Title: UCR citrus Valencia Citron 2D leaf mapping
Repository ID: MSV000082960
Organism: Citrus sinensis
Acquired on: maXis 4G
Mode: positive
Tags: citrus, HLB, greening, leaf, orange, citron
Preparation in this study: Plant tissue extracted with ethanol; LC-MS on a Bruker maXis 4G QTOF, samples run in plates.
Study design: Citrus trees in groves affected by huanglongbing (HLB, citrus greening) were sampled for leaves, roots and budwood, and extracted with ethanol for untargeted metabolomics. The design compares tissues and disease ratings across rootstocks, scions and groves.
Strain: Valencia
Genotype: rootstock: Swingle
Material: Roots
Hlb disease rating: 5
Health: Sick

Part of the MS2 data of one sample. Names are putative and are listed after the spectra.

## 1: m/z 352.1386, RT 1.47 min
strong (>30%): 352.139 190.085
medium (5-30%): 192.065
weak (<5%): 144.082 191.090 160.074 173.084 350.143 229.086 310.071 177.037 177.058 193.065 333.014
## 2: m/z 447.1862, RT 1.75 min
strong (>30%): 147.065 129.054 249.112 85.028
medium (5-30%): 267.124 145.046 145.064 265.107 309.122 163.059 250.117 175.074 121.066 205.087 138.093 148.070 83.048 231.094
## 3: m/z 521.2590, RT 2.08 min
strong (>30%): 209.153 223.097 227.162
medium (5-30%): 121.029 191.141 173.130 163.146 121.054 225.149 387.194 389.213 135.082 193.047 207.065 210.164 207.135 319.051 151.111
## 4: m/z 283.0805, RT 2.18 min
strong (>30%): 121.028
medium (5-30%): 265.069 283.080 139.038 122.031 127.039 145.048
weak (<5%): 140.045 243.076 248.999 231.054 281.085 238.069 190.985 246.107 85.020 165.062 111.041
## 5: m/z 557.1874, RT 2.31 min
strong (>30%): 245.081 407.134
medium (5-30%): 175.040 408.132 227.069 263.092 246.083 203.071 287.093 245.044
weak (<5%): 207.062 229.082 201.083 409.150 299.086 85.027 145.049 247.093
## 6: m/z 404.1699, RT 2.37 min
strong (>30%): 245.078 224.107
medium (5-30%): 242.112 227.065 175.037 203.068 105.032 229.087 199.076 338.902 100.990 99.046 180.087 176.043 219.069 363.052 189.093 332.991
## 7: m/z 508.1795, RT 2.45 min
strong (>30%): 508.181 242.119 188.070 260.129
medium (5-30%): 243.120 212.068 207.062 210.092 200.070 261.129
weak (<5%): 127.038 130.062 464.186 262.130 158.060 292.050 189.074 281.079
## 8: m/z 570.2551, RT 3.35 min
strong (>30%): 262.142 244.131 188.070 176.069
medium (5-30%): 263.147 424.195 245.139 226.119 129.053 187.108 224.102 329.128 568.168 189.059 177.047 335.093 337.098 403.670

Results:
1 (352.1386): Likely formula C17H21NO7 ([M+H]+, ion C17H22NO7+). Class: Quinolines and derivatives. Estimated probability 0.94.
Candidates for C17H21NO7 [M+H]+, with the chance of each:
  Cn1c(=O)cc(COC2OC(CO)C(O)C(O)C2O)c2ccccc21 (in silico) 0.09
  Cn1c(COC2OC(CO)C(O)C(O)C2O)cc(=O)c2ccccc21 (in silico) 0.08
  not listed 0.83
2 (447.1862): Likely formula C20H30O11 ([M+H]+, ion C20H31O11+).
3 (521.2590): Ion formula C24H41O12+; adduct and structure open. Estimated probability 0.97.
Candidates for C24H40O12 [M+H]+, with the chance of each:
  CC1=CC(=O)CC(C)(C)C1(O)CCC(C)OC1OC(COC2OC(CO)C(O)C2O)C(O)C(O)C1O 0.15
  CC(C=CC1(O)C(C)CC(=O)CC1(C)C)OC1OC(COC2OCC(O)C(O)C2O)C(O)C(O)C1O 0.07
  not listed 0.78
4 (283.0805): Ion formula C13H15O7+; adduct and structure open.
5 (557.1874): Fragment formulas: 407.134 C20H23O9+, 245.081 C14H13O4+, 175.040 C10H7O3+. Likely formula C25H32O14 ([M+H]+, ion C25H33O14+). Class: Coumarins and derivatives. Estimated probability 0.96.
Candidates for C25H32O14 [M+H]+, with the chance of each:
  CC1(C)Oc2ccc3ccc(=O)oc3c2C(OC2OCC(O)C(O)C2O)C1OC1OC(CO)C(O)C(O)C1O (in silico) 0.09
  CC1(C)Oc2ccc3ccc(=O)oc3c2C(O)C1OC1OC(COC2OCC(O)(CO)C2O)C(O)C(O)C1O 0.07
  CC(C)(OC1OC(COC2OCC(O)(CO)C2O)C(O)C(O)C1O)C1Oc2ccc3ccc(=O)oc3c2C1O 0.05
  not listed 0.79
6 (404.1699): Ion formula C21H26NO7+; adduct and structure open. Class: Coumarins and derivatives.
7 (508.1795): Likely formula C24H29NO11 ([M+H]+, ion C24H30NO11+). Class: Quinolines and derivatives.
8 (570.2551): Likely formula C27H39NO12 ([M+H]+, ion C27H40NO12+).
